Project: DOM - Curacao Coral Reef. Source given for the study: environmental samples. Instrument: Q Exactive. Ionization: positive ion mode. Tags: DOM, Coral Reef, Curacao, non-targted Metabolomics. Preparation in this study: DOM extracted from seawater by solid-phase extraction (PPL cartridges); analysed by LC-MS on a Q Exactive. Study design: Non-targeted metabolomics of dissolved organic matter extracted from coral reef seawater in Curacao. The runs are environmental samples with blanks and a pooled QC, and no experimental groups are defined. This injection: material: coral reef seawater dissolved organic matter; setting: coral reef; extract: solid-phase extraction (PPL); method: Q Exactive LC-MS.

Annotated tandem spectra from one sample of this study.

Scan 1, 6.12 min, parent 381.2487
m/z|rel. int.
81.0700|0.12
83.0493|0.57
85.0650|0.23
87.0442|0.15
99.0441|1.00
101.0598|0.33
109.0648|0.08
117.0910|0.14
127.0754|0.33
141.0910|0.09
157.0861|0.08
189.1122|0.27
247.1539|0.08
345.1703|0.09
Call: C18H37O8+; most likely C18H36O8 as [M+H]+. No structure assigned. (p = 0.96).
Peak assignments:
- 247.1539 C12H23O5+
- 189.1122 C9H17O4+
- 157.0861 C8H13O3+
- 141.0910 C8H13O2+
- 127.0754 C7H11O2+
- 117.0910 C6H13O2+
- 109.0648 C7H9O+
- 101.0598 C5H9O2+
- 99.0441 C5H7O2+
- 87.0442 C4H7O2+
- 85.0650 C5H9O+
- 83.0493 C5H7O+
- 81.0700 C6H9+

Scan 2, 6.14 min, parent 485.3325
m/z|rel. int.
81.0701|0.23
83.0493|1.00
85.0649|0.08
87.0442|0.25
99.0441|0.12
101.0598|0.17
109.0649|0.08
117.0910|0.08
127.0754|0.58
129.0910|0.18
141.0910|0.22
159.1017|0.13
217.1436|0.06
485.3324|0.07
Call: C23H49O10+; most likely C23H48O10 as [M+H]+. No structure assigned. (p = 0.93).
Peak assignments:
- 485.3324 C23H49O10+ precursor
- 217.1436 C11H21O4+
- 159.1017 C8H15O3+
- 141.0910 C8H13O2+
- 129.0910 C7H13O2+
- 127.0754 C7H11O2+
- 117.0910 C6H13O2+
- 109.0649 C7H9O+
- 101.0598 C5H9O2+
- 99.0441 C5H7O2+
- 87.0442 C4H7O2+
- 85.0649 C5H9O+
- 83.0493 C5H7O+
- 81.0701 C6H9+

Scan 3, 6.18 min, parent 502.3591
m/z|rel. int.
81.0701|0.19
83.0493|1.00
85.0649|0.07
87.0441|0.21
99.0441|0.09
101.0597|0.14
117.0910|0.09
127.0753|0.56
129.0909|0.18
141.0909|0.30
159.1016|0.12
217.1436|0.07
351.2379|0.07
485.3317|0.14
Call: C23H52NO10+; most likely C23H48O10 as [M+NH4]+. No structure assigned. (p = 0.99).
Peak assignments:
- 485.3317 C23H49O10+ (loss of NH3)
- 217.1436 C11H21O4+
- 159.1016 C8H15O3+
- 141.0909 C8H13O2+
- 129.0909 C7H13O2+
- 127.0753 C7H11O2+
- 117.0910 C6H13O2+
- 101.0597 C5H9O2+
- 99.0441 C5H7O2+
- 87.0441 C4H7O2+
- 85.0649 C5H9O+
- 83.0493 C5H7O+
- 81.0701 C6H9+

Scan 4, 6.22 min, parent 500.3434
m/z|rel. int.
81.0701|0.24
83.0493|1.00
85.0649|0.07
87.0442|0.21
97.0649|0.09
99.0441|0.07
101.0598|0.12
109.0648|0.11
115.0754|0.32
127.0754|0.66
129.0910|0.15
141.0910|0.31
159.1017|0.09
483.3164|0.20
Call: C23H50NO10+; most likely C23H46O10 as [M+NH4]+. No structure assigned. (p = 0.92).
Peak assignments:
- 483.3164 C23H47O10+ (loss of NH3)
- 159.1017 C8H15O3+
- 141.0910 C8H13O2+
- 129.0910 C7H13O2+
- 127.0754 C7H11O2+
- 115.0754 C6H11O2+
- 109.0648 C7H9O+
- 101.0598 C5H9O2+
- 99.0441 C5H7O2+
- 97.0649 C6H9O+
- 87.0442 C4H7O2+
- 85.0649 C5H9O+
- 83.0493 C5H7O+
- 81.0701 C6H9+

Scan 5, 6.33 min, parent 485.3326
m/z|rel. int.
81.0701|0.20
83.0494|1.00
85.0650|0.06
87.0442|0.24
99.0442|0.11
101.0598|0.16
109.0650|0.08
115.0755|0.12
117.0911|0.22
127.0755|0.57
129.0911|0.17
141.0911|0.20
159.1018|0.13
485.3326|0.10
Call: C23H49O10+; most likely C23H48O10 as [M+H]+. No structure assigned. Class: Organooxygen compounds. (p = 0.93).
Peak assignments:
- 485.3326 C23H49O10+ precursor
- 159.1018 C8H15O3+
- 141.0911 C8H13O2+
- 129.0911 C7H13O2+
- 127.0755 C7H11O2+
- 117.0911 C6H13O2+
- 115.0755 C6H11O2+
- 109.0650 C7H9O+
- 101.0598 C5H9O2+
- 99.0442 C5H7O2+
- 87.0442 C4H7O2+
- 85.0650 C5H9O+
- 83.0494 C5H7O+
- 81.0701 C6H9+

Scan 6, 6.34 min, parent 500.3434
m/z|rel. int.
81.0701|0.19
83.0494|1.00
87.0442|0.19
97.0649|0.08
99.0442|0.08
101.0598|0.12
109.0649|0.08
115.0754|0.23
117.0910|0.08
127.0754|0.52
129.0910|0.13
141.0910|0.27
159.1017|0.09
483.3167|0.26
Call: C23H50NO10+; most likely C23H46O10 as [M+NH4]+. No structure assigned. (p = 0.92).
Peak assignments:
- 483.3167 C23H47O10+ (loss of NH3)
- 159.1017 C8H15O3+
- 141.0910 C8H13O2+
- 129.0910 C7H13O2+
- 127.0754 C7H11O2+
- 117.0910 C6H13O2+
- 115.0754 C6H11O2+
- 109.0649 C7H9O+
- 101.0598 C5H9O2+
- 99.0442 C5H7O2+
- 97.0649 C6H9O+
- 87.0442 C4H7O2+
- 83.0494 C5H7O+
- 81.0701 C6H9+

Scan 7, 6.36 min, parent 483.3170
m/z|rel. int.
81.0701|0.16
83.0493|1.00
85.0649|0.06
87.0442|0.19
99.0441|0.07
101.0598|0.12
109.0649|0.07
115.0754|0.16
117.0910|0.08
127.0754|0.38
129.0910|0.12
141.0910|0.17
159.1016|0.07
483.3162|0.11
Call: Tentative composition C23H47O10+. (p = 0.54).
Peak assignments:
- 483.3162 C23H47O10+ precursor
- 159.1016 C8H15O3+
- 141.0910 C8H13O2+
- 129.0910 C7H13O2+
- 127.0754 C7H11O2+
- 117.0910 C6H13O2+
- 115.0754 C6H11O2+
- 109.0649 C7H9O+
- 101.0598 C5H9O2+
- 99.0441 C5H7O2+
- 87.0442 C4H7O2+
- 85.0649 C5H9O+
- 83.0493 C5H7O+
- 81.0701 C6H9+

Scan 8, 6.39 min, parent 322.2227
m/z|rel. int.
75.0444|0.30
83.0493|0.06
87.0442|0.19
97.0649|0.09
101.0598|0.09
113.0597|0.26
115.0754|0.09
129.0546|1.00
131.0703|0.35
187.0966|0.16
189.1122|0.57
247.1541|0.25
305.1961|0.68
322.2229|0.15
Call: C15H32NO6+; most likely C15H28O6 as [M+NH4]+. No structure assigned. (p = 0.97).
Peak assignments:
- 322.2229 C15H32NO6+ precursor
- 305.1961 C15H29O6+ (loss of NH3)
- 247.1541 C12H23O5+ (loss of C3H9NO)
- 189.1122 C9H17O4+
- 131.0703 C6H11O3+
- 129.0546 C6H9O3+
- 115.0754 C6H11O2+
- 113.0597 C6H9O2+
- 101.0598 C5H9O2+
- 97.0649 C6H9O+
- 87.0442 C4H7O2+
- 83.0493 C5H7O+
- 75.0444 C3H7O2+

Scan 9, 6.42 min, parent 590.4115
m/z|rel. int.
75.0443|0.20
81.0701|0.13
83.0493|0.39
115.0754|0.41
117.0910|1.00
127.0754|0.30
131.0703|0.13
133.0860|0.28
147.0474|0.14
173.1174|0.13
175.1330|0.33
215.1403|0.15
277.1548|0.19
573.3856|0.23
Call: C27H60NO12+; most likely C27H56O12 as [M+NH4]+. No structure assigned. (p = 0.97).
Peak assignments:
- 573.3856 C27H57O12+ (loss of NH3)
- 175.1330 C9H19O3+
- 173.1174 C9H17O3+
- 133.0860 C6H13O3+
- 131.0703 C6H11O3+
- 127.0754 C7H11O2+
- 117.0910 C6H13O2+
- 115.0754 C6H11O2+
- 83.0493 C5H7O+
- 81.0701 C6H9+
- 75.0443 C3H7O2+

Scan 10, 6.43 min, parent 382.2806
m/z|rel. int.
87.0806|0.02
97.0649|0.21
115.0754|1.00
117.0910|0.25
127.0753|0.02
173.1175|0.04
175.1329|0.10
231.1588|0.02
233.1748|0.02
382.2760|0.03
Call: C18H40NO7+; most likely C18H36O7 as [M+NH4]+. No structure assigned. Class: Organooxygen compounds. (p = 0.99).
Peak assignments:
- 382.2760 C18H40NO7+ precursor
- 175.1329 C9H19O3+
- 173.1175 C9H17O3+
- 117.0910 C6H13O2+
- 115.0754 C6H11O2+
- 97.0649 C6H9O+
Candidates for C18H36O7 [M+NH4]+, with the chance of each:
- CC(O)COC(C)COC(C)COC(C)COC(C)COCC1CO1 (in silico): 0.07
- CC(O)COC(C)COCC(C)OCC(C)OCC1COC(C)(C)O1: 0.04
- CC(=O)COCC(C)OCC(C)OCC(C)OCC(C)OCC(C)O (in silico): 0.03
- not listed: 0.86

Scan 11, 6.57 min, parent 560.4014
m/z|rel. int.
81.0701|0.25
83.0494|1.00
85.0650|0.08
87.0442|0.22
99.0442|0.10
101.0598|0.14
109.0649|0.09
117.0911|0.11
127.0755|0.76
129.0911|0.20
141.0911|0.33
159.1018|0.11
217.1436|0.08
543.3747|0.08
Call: C26H58NO11+; most likely C26H54O11 as [M+NH4]+. No structure assigned. (p = 0.96).
Peak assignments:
- 543.3747 C26H55O11+ (loss of NH3)
- 217.1436 C11H21O4+
- 159.1018 C8H15O3+
- 141.0911 C8H13O2+
- 129.0911 C7H13O2+
- 127.0755 C7H11O2+
- 117.0911 C6H13O2+
- 109.0649 C7H9O+
- 101.0598 C5H9O2+
- 99.0442 C5H7O2+
- 87.0442 C4H7O2+
- 85.0650 C5H9O+
- 83.0494 C5H7O+
- 81.0701 C6H9+

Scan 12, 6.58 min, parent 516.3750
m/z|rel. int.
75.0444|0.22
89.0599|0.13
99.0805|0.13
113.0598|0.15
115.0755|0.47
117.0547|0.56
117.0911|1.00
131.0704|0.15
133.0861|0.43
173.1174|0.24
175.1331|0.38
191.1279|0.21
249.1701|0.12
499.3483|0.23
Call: C24H54NO10+; most likely C24H50O10 as [M+NH4]+. No structure assigned. (p = 0.95).
Peak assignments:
- 499.3483 C24H51O10+ (loss of NH3)
- 249.1701 C12H25O5+
- 191.1279 C9H19O4+
- 175.1331 C9H19O3+
- 173.1174 C9H17O3+
- 133.0861 C6H13O3+
- 131.0704 C6H11O3+
- 117.0911 C6H13O2+
- 117.0547 C5H9O3+
- 115.0755 C6H11O2+
- 113.0598 C6H9O2+
- 99.0805 C6H11O+
- 89.0599 C4H9O2+
- 75.0444 C3H7O2+

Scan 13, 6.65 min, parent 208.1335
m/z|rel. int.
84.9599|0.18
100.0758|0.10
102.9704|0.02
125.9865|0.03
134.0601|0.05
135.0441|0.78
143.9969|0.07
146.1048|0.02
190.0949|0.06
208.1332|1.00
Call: Composition C12H18NO2+; not identified further. Class: Benzene and substituted derivatives. (p = 1.00).
Peak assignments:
- 208.1332 C12H18NO2+ precursor
- 135.0441 C8H7O2+ (loss of C4H11N)
- 134.0601 C8H8NO+ (loss of C4H10O)
- 100.0758 C5H10NO+

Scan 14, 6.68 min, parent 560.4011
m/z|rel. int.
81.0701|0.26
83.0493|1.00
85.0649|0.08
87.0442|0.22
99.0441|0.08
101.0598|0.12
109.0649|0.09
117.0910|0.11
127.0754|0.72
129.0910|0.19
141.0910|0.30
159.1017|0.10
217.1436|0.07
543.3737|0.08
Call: C26H58NO11+; most likely C26H54O11 as [M+NH4]+. No structure assigned. (p = 0.96).
Peak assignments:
- 543.3737 C26H55O11+ (loss of NH3)
- 217.1436 C11H21O4+
- 159.1017 C8H15O3+
- 141.0910 C8H13O2+
- 129.0910 C7H13O2+
- 127.0754 C7H11O2+
- 117.0910 C6H13O2+
- 109.0649 C7H9O+
- 101.0598 C5H9O2+
- 99.0441 C5H7O2+
- 87.0442 C4H7O2+
- 85.0649 C5H9O+
- 83.0493 C5H7O+
- 81.0701 C6H9+

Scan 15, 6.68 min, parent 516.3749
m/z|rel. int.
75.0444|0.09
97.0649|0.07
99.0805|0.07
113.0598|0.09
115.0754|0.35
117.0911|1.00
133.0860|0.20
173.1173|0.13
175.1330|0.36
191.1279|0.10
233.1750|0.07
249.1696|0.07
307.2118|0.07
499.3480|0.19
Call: C24H54NO10+; most likely C24H50O10 as [M+NH4]+. No structure assigned. (p = 0.97).
Peak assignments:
- 499.3480 C24H51O10+ (loss of NH3)
- 249.1696 C12H25O5+
- 233.1750 C12H25O4+
- 191.1279 C9H19O4+
- 175.1330 C9H19O3+
- 173.1173 C9H17O3+
- 133.0860 C6H13O3+
- 117.0911 C6H13O2+
- 115.0754 C6H11O2+
- 113.0598 C6H9O2+
- 99.0805 C6H11O+
- 97.0649 C6H9O+
- 75.0444 C3H7O2+

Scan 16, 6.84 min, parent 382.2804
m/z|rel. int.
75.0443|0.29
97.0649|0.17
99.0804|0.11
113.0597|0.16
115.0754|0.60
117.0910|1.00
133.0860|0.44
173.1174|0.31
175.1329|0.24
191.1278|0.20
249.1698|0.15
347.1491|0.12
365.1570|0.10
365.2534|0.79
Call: C18H40NO7+; most likely C18H36O7 as [M+NH4]+. No structure assigned. (p = 0.98).
Peak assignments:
- 365.2534 C18H37O7+ (loss of NH3)
- 249.1698 C12H25O5+
- 191.1278 C9H19O4+
- 175.1329 C9H19O3+
- 173.1174 C9H17O3+
- 133.0860 C6H13O3+
- 117.0910 C6H13O2+
- 115.0754 C6H11O2+
- 113.0597 C6H9O2+
- 99.0804 C6H11O+
- 97.0649 C6H9O+
- 75.0443 C3H7O2+

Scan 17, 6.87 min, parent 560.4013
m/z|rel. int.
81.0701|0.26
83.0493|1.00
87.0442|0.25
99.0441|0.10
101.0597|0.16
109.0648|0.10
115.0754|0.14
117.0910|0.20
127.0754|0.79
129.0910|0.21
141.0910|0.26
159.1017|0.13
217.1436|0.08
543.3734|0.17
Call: C26H58NO11+; most likely C26H54O11 as [M+NH4]+. No structure assigned. (p = 0.96).
Peak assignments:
- 543.3734 C26H55O11+ (loss of NH3)
- 217.1436 C11H21O4+
- 159.1017 C8H15O3+
- 141.0910 C8H13O2+
- 129.0910 C7H13O2+
- 127.0754 C7H11O2+
- 117.0910 C6H13O2+
- 115.0754 C6H11O2+
- 109.0648 C7H9O+
- 101.0597 C5H9O2+
- 99.0441 C5H7O2+
- 87.0442 C4H7O2+
- 83.0493 C5H7O+
- 81.0701 C6H9+

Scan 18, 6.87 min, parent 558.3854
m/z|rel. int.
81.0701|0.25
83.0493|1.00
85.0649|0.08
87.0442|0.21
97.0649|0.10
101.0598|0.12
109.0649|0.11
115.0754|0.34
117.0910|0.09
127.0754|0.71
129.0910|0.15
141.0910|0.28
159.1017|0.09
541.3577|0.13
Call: C26H56NO11+; most likely C26H52O11 as [M+NH4]+. No structure assigned. (p = 0.95).
Peak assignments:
- 541.3577 C26H53O11+ (loss of NH3)
- 159.1017 C8H15O3+
- 141.0910 C8H13O2+
- 129.0910 C7H13O2+
- 127.0754 C7H11O2+
- 117.0910 C6H13O2+
- 115.0754 C6H11O2+
- 109.0649 C7H9O+
- 101.0598 C5H9O2+
- 97.0649 C6H9O+
- 87.0442 C4H7O2+
- 85.0649 C5H9O+
- 83.0493 C5H7O+
- 81.0701 C6H9+

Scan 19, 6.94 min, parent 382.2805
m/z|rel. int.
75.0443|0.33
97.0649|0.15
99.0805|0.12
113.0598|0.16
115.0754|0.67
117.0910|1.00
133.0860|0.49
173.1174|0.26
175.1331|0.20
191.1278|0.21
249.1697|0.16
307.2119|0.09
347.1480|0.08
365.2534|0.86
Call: C18H40NO7+; most likely C18H36O7 as [M+NH4]+. No structure assigned. (p = 0.99).
Peak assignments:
- 365.2534 C18H37O7+ (loss of NH3)
- 307.2119 C15H31O6+ (loss of C3H9NO)
- 249.1697 C12H25O5+
- 191.1278 C9H19O4+
- 175.1331 C9H19O3+
- 173.1174 C9H17O3+
- 133.0860 C6H13O3+
- 117.0910 C6H13O2+
- 115.0754 C6H11O2+
- 113.0598 C6H9O2+
- 99.0805 C6H11O+
- 97.0649 C6H9O+
- 75.0443 C3H7O2+

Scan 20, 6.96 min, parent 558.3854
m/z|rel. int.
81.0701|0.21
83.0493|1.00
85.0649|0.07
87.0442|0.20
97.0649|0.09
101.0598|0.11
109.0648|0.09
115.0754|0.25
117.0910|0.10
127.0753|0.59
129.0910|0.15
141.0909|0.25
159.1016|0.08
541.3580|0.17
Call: C26H56NO11+; most likely C26H52O11 as [M+NH4]+. No structure assigned. (p = 0.95).
Peak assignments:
- 541.3580 C26H53O11+ (loss of NH3)
- 159.1016 C8H15O3+
- 141.0909 C8H13O2+
- 129.0910 C7H13O2+
- 127.0753 C7H11O2+
- 117.0910 C6H13O2+
- 115.0754 C6H11O2+
- 109.0648 C7H9O+
- 101.0598 C5H9O2+
- 97.0649 C6H9O+
- 87.0442 C4H7O2+
- 85.0649 C5H9O+
- 83.0493 C5H7O+
- 81.0701 C6H9+
